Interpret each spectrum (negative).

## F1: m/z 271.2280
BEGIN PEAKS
225.2226 : 100 = C15H29O-
227.2021 : 67 = C14H27O2-
271.2285 : 40 = C16H31O3- precursor
226.2248 : 23
END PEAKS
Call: Composition C16H31O3-; not identified further. (p = 1.00). RT = 8.1 min

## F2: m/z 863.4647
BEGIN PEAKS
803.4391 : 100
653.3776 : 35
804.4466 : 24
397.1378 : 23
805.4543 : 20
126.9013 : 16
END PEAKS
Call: No annotation. RT = 8.1 min

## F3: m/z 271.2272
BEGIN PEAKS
225.2223 : 100 = C15H29O-
271.2289 : 80 = C16H31O3- precursor
226.2257 : 15
226.2162 : 11
223.2090 : 7
END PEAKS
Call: Composition C16H31O3-; not identified further. (p = 1.00). RT = 8.2 min

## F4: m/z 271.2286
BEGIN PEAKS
225.2226 : 100 = C15H29O-
271.2280 : 37 = C16H31O3- precursor
226.2271 : 18
228.9817 : 7
END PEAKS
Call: Composition C16H31O3-; not identified further. Likely class: Fatty Acyls. (p = 1.00). RT = 8.2 min

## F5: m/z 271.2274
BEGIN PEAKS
225.2226 : 100 = C15H29O-
271.2285 : 56 = C16H31O3- precursor
226.2265 : 43
227.2034 : 10
END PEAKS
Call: Composition C16H31O3-; not identified further. (p = 0.91). RT = 8.3 min

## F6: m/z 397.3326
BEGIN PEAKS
397.3322 : 100 = C24H45O4- precursor
379.3224 : 63 = C24H43O3-
335.3329 : 30 = C23H43O-
380.3243 : 11
336.3364 : 7
319.2936 : 6
END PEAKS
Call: Composition C24H45O4-; not identified further. (p = 1.00). RT = 8.6 min

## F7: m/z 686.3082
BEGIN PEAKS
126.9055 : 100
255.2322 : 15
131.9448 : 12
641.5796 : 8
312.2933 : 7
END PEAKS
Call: Unassigned. RT = 9.0 min

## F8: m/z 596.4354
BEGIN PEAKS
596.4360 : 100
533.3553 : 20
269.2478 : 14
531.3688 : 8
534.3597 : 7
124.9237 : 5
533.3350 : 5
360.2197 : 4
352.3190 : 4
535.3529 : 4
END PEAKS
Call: Unassigned. RT = 9.4 min

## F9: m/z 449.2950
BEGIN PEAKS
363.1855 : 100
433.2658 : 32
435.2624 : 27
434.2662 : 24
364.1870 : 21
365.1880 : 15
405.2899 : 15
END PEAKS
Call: Unknown. RT = 9.6 min

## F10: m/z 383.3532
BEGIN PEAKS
383.3535 : 100 = C24H47O3- precursor
339.3266 : 82 = C22H43O2-
351.2881 : 10
157.1223 : 9
END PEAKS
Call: Composition C24H47O3-; not identified further. (p = 0.99). RT = 9.9 min

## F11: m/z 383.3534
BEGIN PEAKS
383.3538 : 100 = C24H47O3- precursor
339.3270 : 48 = C22H43O2-
307.3017 : 6 = C21H39O-
284.2690 : 5
END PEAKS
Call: Composition C24H47O3-; not identified further. (p = 0.99). RT = 9.9 min

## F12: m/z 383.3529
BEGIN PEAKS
383.3548 : 100 = C24H47O3- precursor
339.3279 : 49 = C22H43O2-
283.2649 : 16 = C18H35O2-
255.2328 : 15 = C16H31O2-
284.2624 : 11
END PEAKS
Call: Composition C24H47O3-; not identified further. (p = 0.95). RT = 9.9 min

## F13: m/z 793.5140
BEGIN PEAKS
793.5141 : 100
791.4889 : 1
791.5070 : 1
225.0083 : 1 = C6H9O7S-
283.2685 : 1
517.2838 : 1 = C26H45O8S-
END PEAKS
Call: sulfoquinovosyldiacylglycerol; SQDG 32:0; C41H78O12S; [M-H]-. Only the total of carbons and double bonds is known. RT = 10.0 min

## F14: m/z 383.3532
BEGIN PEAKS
383.3540 : 100 = C24H47O3- precursor
339.3277 : 8 = C22H43O2-
355.3230 : 4 = C22H43O3-
255.2350 : 2
337.3495 : 2
END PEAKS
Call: Composition C24H47O3-; not identified further. Likely class: Fatty Acyls. (p = 0.99). RT = 10.0 min

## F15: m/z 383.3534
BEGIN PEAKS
383.3530 : 100 = C24H47O3- precursor
339.3272 : 2 = C22H43O2-
337.3499 : 2
125.0968 : 1 = C8H13O-
END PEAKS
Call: Composition C24H47O3-; not identified further. (p = 0.99). RT = 10.0 min

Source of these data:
Sample origin: Asparagopsis taxiformis
Acquired on: Bruker timsTOF
Preparation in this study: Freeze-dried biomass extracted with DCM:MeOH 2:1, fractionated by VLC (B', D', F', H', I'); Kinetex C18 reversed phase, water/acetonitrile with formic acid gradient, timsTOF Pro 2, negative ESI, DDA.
Material: gametophyte thalli
Sampling year: 2021
Time: Summer
Run details: month: 8; site: Bat galim
Study: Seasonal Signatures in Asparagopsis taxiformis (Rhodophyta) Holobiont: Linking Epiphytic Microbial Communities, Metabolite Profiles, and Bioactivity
